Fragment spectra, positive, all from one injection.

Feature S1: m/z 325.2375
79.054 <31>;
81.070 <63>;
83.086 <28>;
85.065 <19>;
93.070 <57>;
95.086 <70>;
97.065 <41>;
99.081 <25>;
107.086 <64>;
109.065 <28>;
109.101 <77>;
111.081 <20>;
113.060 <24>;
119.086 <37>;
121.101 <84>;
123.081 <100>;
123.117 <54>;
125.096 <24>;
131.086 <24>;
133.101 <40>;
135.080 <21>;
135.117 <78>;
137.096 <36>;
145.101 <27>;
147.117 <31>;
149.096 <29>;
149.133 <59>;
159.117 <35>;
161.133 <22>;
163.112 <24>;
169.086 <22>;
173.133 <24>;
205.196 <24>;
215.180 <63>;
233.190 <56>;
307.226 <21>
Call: Composition C19H33O4+; not identified further. Estimated probability 1.00. tR 9.4 min.
Peaks: 79.054: C6H7+; 81.070: C6H9+; 83.086: C6H11+; 85.065: C5H9O+; 93.070: C7H9+; 95.086: C7H11+; 97.065: C6H9O+; 99.081: C6H11O+; 107.086: C8H11+; 109.065: C7H9O+; 109.101: C8H13+; 111.081: C7H11O+; 113.060: C6H9O2+; 119.086: C9H11+; 123.117: C9H15+; 125.096: C8H13O+; 131.086: C10H11+; 135.080: C9H11O+; 135.117: C10H15+; 145.101: C11H13+; 147.117: C11H15+; 149.096: C10H13O+; 149.133: C11H17+; 159.117: C12H15+; 161.133: C12H17+; 163.112: C11H15O+; 169.086: C9H13O3+; 173.133: C13H17+; 205.196: C15H25+; 215.180: C16H23+; 233.190: C16H25O+; 307.226: C19H31O3+

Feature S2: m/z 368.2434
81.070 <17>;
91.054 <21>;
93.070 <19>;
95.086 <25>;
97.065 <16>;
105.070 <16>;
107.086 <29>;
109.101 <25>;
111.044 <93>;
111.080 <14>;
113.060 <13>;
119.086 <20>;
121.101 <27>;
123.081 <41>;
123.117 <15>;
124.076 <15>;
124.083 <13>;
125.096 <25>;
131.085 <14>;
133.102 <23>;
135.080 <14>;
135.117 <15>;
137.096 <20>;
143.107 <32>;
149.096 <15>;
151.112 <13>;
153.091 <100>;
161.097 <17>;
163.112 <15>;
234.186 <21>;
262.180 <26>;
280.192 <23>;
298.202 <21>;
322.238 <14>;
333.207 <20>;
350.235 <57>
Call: Composition C20H34NO5+; not identified further. Estimated probability 1.00. tR 9.4 min.
Peaks: 81.070: C6H9+; 91.054: C7H7+; 93.070: C7H9+; 95.086: C7H11+; 97.065: C6H9O+; 105.070: C8H9+; 107.086: C8H11+; 109.101: C8H13+; 111.044: C6H7O2+; 111.080: C7H11O+; 113.060: C6H9O2+; 119.086: C9H11+; 123.117: C9H15+; 125.096: C8H13O+; 131.085: C10H11+; 135.080: C9H11O+; 135.117: C10H15+; 143.107: C8H15O2+; 149.096: C10H13O+; 151.112: C10H15O+; 153.091: C9H13O2+; 161.097: C11H13O+; 163.112: C11H15O+; 234.186: C15H24NO+; 262.180: C16H24NO2+; 280.192: C16H26NO3+; 298.202: C16H28NO4+; 322.238: C19H32NO3+; 333.207: C20H29O4+

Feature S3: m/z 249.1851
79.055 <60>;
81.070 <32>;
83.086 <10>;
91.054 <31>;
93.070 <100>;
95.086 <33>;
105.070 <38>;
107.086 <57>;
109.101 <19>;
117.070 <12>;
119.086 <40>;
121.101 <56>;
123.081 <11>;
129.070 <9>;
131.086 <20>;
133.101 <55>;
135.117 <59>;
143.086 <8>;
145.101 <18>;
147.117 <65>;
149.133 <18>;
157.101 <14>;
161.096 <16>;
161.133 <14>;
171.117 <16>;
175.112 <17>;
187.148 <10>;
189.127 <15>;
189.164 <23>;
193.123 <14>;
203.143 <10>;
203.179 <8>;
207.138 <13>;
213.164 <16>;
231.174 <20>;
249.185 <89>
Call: Composition C16H25O2+; not identified further. Estimated probability 1.00. tR 9.4 min.
Peaks: 79.055: C6H7+; 81.070: C6H9+; 83.086: C6H11+; 91.054: C7H7+; 93.070: C7H9+; 95.086: C7H11+; 105.070: C8H9+; 107.086: C8H11+; 109.101: C8H13+; 117.070: C9H9+; 119.086: C9H11+; 129.070: C10H9+; 131.086: C10H11+; 135.117: C10H15+; 145.101: C11H13+; 147.117: C11H15+; 149.133: C11H17+; 161.096: C11H13O+; 161.133: C12H17+; 171.117: C13H15+; 175.112: C12H15O+; 187.148: C14H19+; 189.127: C13H17O+; 189.164: C14H21+; 193.123: C12H17O2+; 203.143: C14H19O+; 203.179: C15H23+; 207.138: C13H19O2+; 213.164: C16H21+; 231.174: C16H23O+; 249.185: C16H25O2+ (precursor)

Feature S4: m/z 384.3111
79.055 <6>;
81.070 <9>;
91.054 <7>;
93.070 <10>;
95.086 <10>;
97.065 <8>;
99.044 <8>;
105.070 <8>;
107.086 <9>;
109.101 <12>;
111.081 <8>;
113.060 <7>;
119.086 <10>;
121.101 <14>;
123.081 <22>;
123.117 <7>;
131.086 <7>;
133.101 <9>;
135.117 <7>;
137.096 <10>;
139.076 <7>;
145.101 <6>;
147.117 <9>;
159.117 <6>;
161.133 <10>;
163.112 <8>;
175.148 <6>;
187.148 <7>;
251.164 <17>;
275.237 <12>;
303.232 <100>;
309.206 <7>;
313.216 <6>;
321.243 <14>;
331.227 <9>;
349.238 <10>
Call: Likely formula C22H38O4 ([M+NH4]+, ion C22H42NO4+). Estimated probability 0.93. tR 9.5 min.
Peaks: 79.055: C6H7+; 81.070: C6H9+; 91.054: C7H7+; 93.070: C7H9+; 95.086: C7H11+; 97.065: C6H9O+; 99.044: C5H7O2+; 105.070: C8H9+; 107.086: C8H11+; 109.101: C8H13+; 111.081: C7H11O+; 113.060: C6H9O2+; 119.086: C9H11+; 123.117: C9H15+; 131.086: C10H11+; 135.117: C10H15+; 139.076: C8H11O2+; 145.101: C11H13+; 147.117: C11H15+; 159.117: C12H15+; 161.133: C12H17+; 163.112: C11H15O+; 175.148: C13H19+; 187.148: C14H19+; 275.237: C19H31O+; 303.232: C20H31O2+; 321.243: C20H33O3+

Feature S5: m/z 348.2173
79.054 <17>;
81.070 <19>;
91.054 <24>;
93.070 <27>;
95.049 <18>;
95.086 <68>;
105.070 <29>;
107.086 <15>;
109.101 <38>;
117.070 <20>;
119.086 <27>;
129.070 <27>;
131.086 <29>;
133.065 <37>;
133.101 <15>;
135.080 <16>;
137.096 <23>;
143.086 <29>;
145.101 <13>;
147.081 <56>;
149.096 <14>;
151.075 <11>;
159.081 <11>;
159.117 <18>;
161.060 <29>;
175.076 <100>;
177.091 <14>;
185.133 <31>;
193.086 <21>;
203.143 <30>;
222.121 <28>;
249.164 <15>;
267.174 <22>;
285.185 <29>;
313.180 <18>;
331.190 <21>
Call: Likely formula C20H26O4 ([M+NH4]+, ion C20H30NO4+). Estimated probability 0.93. tR 9.7 min.
Peaks: 79.054: C6H7+; 81.070: C6H9+; 91.054: C7H7+; 93.070: C7H9+; 95.049: C6H7O+; 95.086: C7H11+; 105.070: C8H9+; 107.086: C8H11+; 109.101: C8H13+; 117.070: C9H9+; 119.086: C9H11+; 129.070: C10H9+; 131.086: C10H11+; 133.065: C9H9O+; 135.080: C9H11O+; 143.086: C11H11+; 145.101: C11H13+; 147.081: C10H11O+; 149.096: C10H13O+; 151.075: C9H11O2+; 159.081: C11H11O+; 159.117: C12H15+; 161.060: C10H9O2+; 175.076: C11H11O2+; 177.091: C11H13O2+; 185.133: C14H17+; 193.086: C11H13O3+; 203.143: C14H19O+; 249.164: C19H21+; 267.174: C19H23O+; 285.185: C19H25O2+; 313.180: C20H25O3+; 331.190: C20H27O4+
Ranked candidates for C20H26O4 [M+NH4]+: C=C1C(=O)OC2C=C(C)CCC=C(C)CCC3OC3(C)C(=O)CC12 0.07; CC(=CC1C(=O)C(C)=CC1O)CCC=C(C)C1CC=C(C)C(=O)O1 0.05; something else 0.88

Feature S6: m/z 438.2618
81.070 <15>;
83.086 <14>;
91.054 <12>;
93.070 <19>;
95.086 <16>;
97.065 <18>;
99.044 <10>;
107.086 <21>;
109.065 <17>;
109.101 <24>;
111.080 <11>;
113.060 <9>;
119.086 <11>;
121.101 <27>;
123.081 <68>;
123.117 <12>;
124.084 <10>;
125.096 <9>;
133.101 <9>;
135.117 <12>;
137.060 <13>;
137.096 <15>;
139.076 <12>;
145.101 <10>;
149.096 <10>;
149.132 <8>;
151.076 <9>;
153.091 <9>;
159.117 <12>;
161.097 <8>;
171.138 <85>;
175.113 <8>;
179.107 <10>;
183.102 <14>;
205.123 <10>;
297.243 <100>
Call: LPE 15:1, C20H40NO7P, [M+H]+; lysophosphatidylethanolamine by its class-specific fragments. tR 9.4 min.
Peaks: 81.070: C6H9+; 83.086: C6H11+; 91.054: C7H7+; 93.070: C7H9+; 95.086: C7H11+; 97.065: C6H9O+; 99.044: C5H7O2+; 107.086: C8H11+; 109.065: C7H9O+; 109.101: C8H13+; 111.080: C7H11O+; 113.060: C6H9O2+; 119.086: C9H11+; 123.117: C9H15+; 125.096: C8H13O+; 135.117: C10H15+; 137.060: C8H9O2+; 139.076: C8H11O2+; 145.101: C11H13+; 149.096: C10H13O+; 149.132: C11H17+; 151.076: C9H11O2+; 153.091: C9H13O2+; 159.117: C12H15+; 161.097: C11H13O+; 171.138: C10H19O2+; 175.113: C12H15O+; 179.107: C11H15O2+; 183.102: C10H15O3+; 205.123: C13H17O2+; 297.243: C18H33O3+

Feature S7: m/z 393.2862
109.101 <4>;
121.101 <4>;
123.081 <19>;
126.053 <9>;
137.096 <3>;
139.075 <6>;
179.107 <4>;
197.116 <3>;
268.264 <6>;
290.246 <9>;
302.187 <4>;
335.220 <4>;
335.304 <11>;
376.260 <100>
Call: Formula only (level 4): C21H36N4O3, [M+H]+. tR 9.4 min.
Peaks: 109.101: C8H13+; 139.075: C8H11O2+; 268.264: C17H34NO+; 376.260: C21H34N3O3+

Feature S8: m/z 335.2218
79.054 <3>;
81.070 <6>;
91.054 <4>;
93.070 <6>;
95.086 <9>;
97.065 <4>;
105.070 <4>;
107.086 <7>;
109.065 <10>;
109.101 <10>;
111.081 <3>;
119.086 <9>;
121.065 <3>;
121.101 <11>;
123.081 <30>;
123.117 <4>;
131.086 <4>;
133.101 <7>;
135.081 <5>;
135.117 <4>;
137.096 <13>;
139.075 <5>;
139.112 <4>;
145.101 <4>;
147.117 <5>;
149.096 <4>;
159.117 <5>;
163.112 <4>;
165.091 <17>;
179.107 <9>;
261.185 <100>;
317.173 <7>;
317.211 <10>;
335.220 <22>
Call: Composition C20H31O4+; not identified further. Estimated probability 1.00. tR 9.6 min.
Peaks: 81.070: C6H9+; 91.054: C7H7+; 93.070: C7H9+; 95.086: C7H11+; 97.065: C6H9O+; 105.070: C8H9+; 107.086: C8H11+; 109.065: C7H9O+; 109.101: C8H13+; 119.086: C9H11+; 135.081: C9H11O+; 139.075: C8H11O2+; 145.101: C11H13+; 147.117: C11H15+; 159.117: C12H15+; 163.112: C11H15O+; 165.091: C10H13O2+; 179.107: C11H15O2+; 261.185: C17H25O2+; 317.211: C20H29O3+; 335.220: C20H31O4+ (precursor)

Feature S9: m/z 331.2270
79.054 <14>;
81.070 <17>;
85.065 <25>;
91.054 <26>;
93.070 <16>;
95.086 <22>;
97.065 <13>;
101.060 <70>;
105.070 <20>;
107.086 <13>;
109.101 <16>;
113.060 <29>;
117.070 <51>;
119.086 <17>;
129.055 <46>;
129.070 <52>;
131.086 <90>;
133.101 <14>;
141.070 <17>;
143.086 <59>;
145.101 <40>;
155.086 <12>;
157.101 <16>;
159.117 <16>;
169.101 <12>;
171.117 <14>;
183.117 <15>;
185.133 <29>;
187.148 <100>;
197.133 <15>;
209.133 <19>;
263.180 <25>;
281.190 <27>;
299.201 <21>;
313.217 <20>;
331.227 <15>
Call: Composition C21H31O3+; not identified further. Estimated probability 1.00. tR 9.7 min.
Peaks: 79.054: C6H7+; 81.070: C6H9+; 85.065: C5H9O+; 91.054: C7H7+; 93.070: C7H9+; 95.086: C7H11+; 97.065: C6H9O+; 101.060: C5H9O2+; 105.070: C8H9+; 107.086: C8H11+; 109.101: C8H13+; 113.060: C6H9O2+; 117.070: C9H9+; 119.086: C9H11+; 129.055: C6H9O3+; 129.070: C10H9+; 131.086: C10H11+; 141.070: C11H9+; 143.086: C11H11+; 145.101: C11H13+; 155.086: C12H11+; 157.101: C12H13+; 159.117: C12H15+; 169.101: C13H13+; 171.117: C13H15+; 183.117: C14H15+; 185.133: C14H17+; 187.148: C14H19+; 197.133: C15H17+; 263.180: C20H23+; 281.190: C20H25O+; 299.201: C20H27O2+; 313.217: C21H29O2+; 331.227: C21H31O3+ (precursor)

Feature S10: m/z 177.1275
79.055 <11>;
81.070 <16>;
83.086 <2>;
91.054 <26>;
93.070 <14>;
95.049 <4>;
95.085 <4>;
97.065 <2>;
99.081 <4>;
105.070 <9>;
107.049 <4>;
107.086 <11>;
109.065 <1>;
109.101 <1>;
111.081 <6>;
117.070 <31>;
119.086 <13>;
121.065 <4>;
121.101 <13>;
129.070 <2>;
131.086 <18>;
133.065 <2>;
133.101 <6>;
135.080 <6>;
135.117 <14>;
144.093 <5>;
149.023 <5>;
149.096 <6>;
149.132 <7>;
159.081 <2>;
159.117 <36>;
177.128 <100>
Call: Composition C12H17O+; not identified further. Estimated probability 1.00. tR 9.5 min.
Peaks: 79.055: C6H7+; 81.070: C6H9+; 83.086: C6H11+; 91.054: C7H7+; 93.070: C7H9+; 95.049: C6H7O+; 95.085: C7H11+; 97.065: C6H9O+; 99.081: C6H11O+; 105.070: C8H9+; 107.049: C7H7O+; 107.086: C8H11+; 111.081: C7H11O+; 117.070: C9H9+; 119.086: C9H11+; 121.065: C8H9O+; 129.070: C10H9+; 131.086: C10H11+; 133.065: C9H9O+; 135.080: C9H11O+; 135.117: C10H15+; 144.093: C11H12+•; 149.096: C10H13O+; 149.132: C11H17+; 159.117: C12H15+; 177.128: C12H17O+ (precursor)

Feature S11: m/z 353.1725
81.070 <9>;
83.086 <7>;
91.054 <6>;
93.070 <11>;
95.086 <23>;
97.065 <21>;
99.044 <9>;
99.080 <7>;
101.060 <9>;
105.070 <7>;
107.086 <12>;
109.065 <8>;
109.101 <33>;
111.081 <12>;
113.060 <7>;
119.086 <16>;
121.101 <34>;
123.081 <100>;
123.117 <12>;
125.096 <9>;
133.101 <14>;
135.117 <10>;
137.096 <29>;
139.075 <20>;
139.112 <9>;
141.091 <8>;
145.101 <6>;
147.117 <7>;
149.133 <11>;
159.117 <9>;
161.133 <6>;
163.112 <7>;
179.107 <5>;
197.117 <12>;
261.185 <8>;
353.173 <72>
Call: Composition C20H26NaO4+; not identified further. This ion alone may not settle the call. Estimated probability 0.98. tR 9.3 min.
Peaks: 81.070: C6H9+; 83.086: C6H11+; 91.054: C7H7+; 93.070: C7H9+; 95.086: C7H11+; 97.065: C6H9O+; 99.044: C5H7O2+; 99.080: C6H11O+; 101.060: C5H9O2+; 105.070: C8H9+; 107.086: C8H11+; 109.065: C7H9O+; 109.101: C8H13+; 111.081: C7H11O+; 113.060: C6H9O2+; 119.086: C9H11+; 123.117: C9H15+; 125.096: C8H13O+; 135.117: C10H15+; 139.075: C8H11O2+; 139.112: C9H15O+; 141.091: C8H13O2+; 145.101: C11H13+; 147.117: C11H15+; 149.133: C11H17+; 159.117: C12H15+; 161.133: C12H17+; 163.112: C11H15O+; 179.107: C11H15O2+; 197.117: C11H17O3+; 261.185: C17H25O2+; 353.173: C20H26NaO4+ (precursor)

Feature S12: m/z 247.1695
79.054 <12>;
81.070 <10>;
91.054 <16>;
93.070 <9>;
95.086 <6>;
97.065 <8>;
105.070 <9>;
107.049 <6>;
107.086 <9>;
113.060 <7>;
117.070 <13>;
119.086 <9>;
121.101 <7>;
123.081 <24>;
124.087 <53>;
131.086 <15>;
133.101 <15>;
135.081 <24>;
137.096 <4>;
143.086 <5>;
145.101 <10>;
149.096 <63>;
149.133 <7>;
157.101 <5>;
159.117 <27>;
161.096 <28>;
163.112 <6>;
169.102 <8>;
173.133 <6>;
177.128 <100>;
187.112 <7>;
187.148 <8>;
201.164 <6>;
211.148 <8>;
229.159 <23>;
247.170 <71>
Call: Composition C16H23O2+; not identified further. Estimated probability 1.00. tR 9.5 min.
Peaks: 79.054: C6H7+; 81.070: C6H9+; 91.054: C7H7+; 93.070: C7H9+; 95.086: C7H11+; 97.065: C6H9O+; 105.070: C8H9+; 107.049: C7H7O+; 107.086: C8H11+; 113.060: C6H9O2+; 117.070: C9H9+; 119.086: C9H11+; 131.086: C10H11+; 135.081: C9H11O+; 143.086: C11H11+; 145.101: C11H13+; 149.096: C10H13O+; 149.133: C11H17+; 157.101: C12H13+; 159.117: C12H15+; 161.096: C11H13O+; 163.112: C11H15O+; 169.102: C13H13+; 173.133: C13H17+; 177.128: C12H17O+; 187.112: C13H15O+; 187.148: C14H19+; 201.164: C15H21+; 211.148: C16H19+; 229.159: C16H21O+; 247.170: C16H23O2+ (precursor)

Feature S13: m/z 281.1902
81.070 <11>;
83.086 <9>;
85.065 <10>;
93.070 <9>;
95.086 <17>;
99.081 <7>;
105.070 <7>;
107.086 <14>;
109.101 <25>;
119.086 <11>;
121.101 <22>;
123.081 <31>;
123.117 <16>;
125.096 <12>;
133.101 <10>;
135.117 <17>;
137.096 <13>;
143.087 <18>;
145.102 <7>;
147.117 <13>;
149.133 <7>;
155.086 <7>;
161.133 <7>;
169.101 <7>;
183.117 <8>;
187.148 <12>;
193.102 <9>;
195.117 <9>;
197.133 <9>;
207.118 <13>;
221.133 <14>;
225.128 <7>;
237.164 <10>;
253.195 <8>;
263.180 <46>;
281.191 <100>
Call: Composition C20H25O+; not identified further. Estimated probability 1.00. tR 9.6 min.
Peaks: 81.070: C6H9+; 83.086: C6H11+; 85.065: C5H9O+; 93.070: C7H9+; 95.086: C7H11+; 99.081: C6H11O+; 105.070: C8H9+; 107.086: C8H11+; 109.101: C8H13+; 119.086: C9H11+; 123.117: C9H15+; 125.096: C8H13O+; 135.117: C10H15+; 145.102: C11H13+; 147.117: C11H15+; 149.133: C11H17+; 155.086: C12H11+; 161.133: C12H17+; 169.101: C13H13+; 183.117: C14H15+; 187.148: C14H19+; 193.102: C15H13+; 195.117: C15H15+; 197.133: C15H17+; 207.118: C16H15+; 221.133: C17H17+; 225.128: C16H17O+; 237.164: C18H21+; 253.195: C19H25+; 263.180: C20H23+; 281.191: C20H25O+ (precursor)

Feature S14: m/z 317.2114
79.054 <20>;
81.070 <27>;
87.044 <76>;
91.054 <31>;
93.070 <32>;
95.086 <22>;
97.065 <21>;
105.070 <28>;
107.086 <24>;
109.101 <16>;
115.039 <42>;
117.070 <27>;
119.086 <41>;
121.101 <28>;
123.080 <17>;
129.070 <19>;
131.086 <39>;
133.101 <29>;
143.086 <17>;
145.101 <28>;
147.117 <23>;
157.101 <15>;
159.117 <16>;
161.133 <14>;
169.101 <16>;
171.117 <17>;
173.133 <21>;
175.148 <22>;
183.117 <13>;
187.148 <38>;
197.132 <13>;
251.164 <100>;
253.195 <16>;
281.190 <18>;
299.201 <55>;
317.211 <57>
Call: Composition C20H29O3+; not identified further. Estimated probability 1.00. tR 9.6 min.
Peaks: 79.054: C6H7+; 81.070: C6H9+; 87.044: C4H7O2+; 91.054: C7H7+; 93.070: C7H9+; 95.086: C7H11+; 97.065: C6H9O+; 105.070: C8H9+; 107.086: C8H11+; 109.101: C8H13+; 115.039: C5H7O3+; 117.070: C9H9+; 119.086: C9H11+; 129.070: C10H9+; 131.086: C10H11+; 143.086: C11H11+; 145.101: C11H13+; 147.117: C11H15+; 157.101: C12H13+; 159.117: C12H15+; 161.133: C12H17+; 169.101: C13H13+; 171.117: C13H15+; 173.133: C13H17+; 175.148: C13H19+; 183.117: C14H15+; 187.148: C14H19+; 197.132: C15H17+; 251.164: C15H23O3+; 253.195: C19H25+; 281.190: C20H25O+; 299.201: C20H27O2+; 317.211: C20H29O3+ (precursor)

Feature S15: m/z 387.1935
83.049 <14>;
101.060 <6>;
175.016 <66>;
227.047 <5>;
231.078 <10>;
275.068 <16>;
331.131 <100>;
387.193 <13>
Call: Composition C21H32KO4+; not identified further. This ion alone may not settle the call. Estimated probability 0.97. tR 9.4 min.
Peaks: 83.049: C5H7O+; 101.060: C5H9O2+; 175.016: C8H8KO2+; 227.047: C12H12KO2+; 231.078: C12H16KO2+; 275.068: C13H16KO4+; 331.131: C17H24KO4+; 387.193: C21H32KO4+ (precursor)

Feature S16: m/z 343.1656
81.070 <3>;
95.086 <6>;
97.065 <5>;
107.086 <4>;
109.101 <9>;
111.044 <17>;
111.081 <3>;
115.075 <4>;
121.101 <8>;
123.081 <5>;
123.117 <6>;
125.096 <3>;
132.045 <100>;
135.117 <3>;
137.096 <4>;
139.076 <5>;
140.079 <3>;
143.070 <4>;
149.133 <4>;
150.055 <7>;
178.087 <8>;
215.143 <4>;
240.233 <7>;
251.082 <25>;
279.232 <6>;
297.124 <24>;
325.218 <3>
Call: Likely formula C19H22N2O4 ([M+H]+, ion C19H23N2O4+). Likely class: Benzene and substituted derivatives. Estimated probability 0.95. tR 9.5 min.
Peaks: 95.086: C7H11+; 97.065: C6H9O+; 107.086: C8H11+; 109.101: C8H13+; 111.044: C6H7O2+; 123.117: C9H15+; 132.045: C8H6NO+; 139.076: C8H11O2+; 143.070: C7H11O3+; 149.133: C11H17+; 150.055: C8H8NO2+; 178.087: C10H12NO2+; 297.124: C17H17N2O3+
Ranked candidates for C19H22N2O4 [M+H]+: CCOC(=O)Nc1ccccc1Cc1ccccc1NC(=O)OCC 0.09; CCOC(=O)Nc1ccc(Cc2ccc(NC(=O)OCC)cc2)cc1 0.07; something else 0.84

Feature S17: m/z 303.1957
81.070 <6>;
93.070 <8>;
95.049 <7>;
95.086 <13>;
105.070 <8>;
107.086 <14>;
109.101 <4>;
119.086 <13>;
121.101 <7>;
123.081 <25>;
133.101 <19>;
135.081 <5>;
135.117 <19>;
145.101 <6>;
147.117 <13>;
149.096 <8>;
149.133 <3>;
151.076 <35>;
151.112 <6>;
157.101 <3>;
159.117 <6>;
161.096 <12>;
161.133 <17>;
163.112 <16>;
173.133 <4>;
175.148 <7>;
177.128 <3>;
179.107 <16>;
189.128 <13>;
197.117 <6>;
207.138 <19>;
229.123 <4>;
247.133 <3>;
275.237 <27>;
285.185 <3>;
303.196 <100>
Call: Composition C19H27O3+; not identified further. Estimated probability 1.00. tR 9.5 min.
Peaks: 81.070: C6H9+; 93.070: C7H9+; 95.049: C6H7O+; 95.086: C7H11+; 105.070: C8H9+; 107.086: C8H11+; 109.101: C8H13+; 119.086: C9H11+; 135.081: C9H11O+; 135.117: C10H15+; 145.101: C11H13+; 147.117: C11H15+; 149.096: C10H13O+; 149.133: C11H17+; 151.076: C9H11O2+; 151.112: C10H15O+; 157.101: C12H13+; 159.117: C12H15+; 161.096: C11H13O+; 161.133: C12H17+; 163.112: C11H15O+; 173.133: C13H17+; 175.148: C13H19+; 177.128: C12H17O+; 179.107: C11H15O2+; 189.128: C13H17O+; 197.117: C11H17O3+; 207.138: C13H19O2+; 229.123: C15H17O2+; 247.133: C15H19O3+; 285.185: C19H25O2+; 303.196: C19H27O3+ (precursor)

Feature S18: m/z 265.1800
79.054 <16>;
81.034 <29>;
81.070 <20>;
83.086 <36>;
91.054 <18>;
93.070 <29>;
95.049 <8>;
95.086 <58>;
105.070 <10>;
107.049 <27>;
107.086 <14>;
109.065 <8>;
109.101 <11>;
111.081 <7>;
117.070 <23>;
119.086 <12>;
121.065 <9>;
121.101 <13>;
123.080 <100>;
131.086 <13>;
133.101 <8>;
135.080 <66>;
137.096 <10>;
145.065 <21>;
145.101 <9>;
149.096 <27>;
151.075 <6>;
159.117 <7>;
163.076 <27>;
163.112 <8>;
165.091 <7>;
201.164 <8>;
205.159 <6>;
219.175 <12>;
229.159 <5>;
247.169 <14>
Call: Composition C16H25O3+; not identified further. Estimated probability 1.00. tR 9.6 min.
Peaks: 79.054: C6H7+; 81.034: C5H5O+; 81.070: C6H9+; 83.086: C6H11+; 91.054: C7H7+; 93.070: C7H9+; 95.049: C6H7O+; 95.086: C7H11+; 105.070: C8H9+; 107.049: C7H7O+; 107.086: C8H11+; 109.065: C7H9O+; 109.101: C8H13+; 111.081: C7H11O+; 117.070: C9H9+; 119.086: C9H11+; 121.065: C8H9O+; 131.086: C10H11+; 135.080: C9H11O+; 145.065: C10H9O+; 145.101: C11H13+; 149.096: C10H13O+; 151.075: C9H11O2+; 159.117: C12H15+; 163.076: C10H11O2+; 163.112: C11H15O+; 165.091: C10H13O2+; 201.164: C15H21+; 205.159: C14H21O+; 219.175: C15H23O+; 229.159: C16H21O+; 247.169: C16H23O2+

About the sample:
Organism or sample type: Pseudo-nitzschia cuspidata
Acquired on: Q Exactive
Sample metadata: method: Q Exactive; treatment: jasmonic acid
Project: 220420 PcuspJA EnvMetabOrbi
Accession: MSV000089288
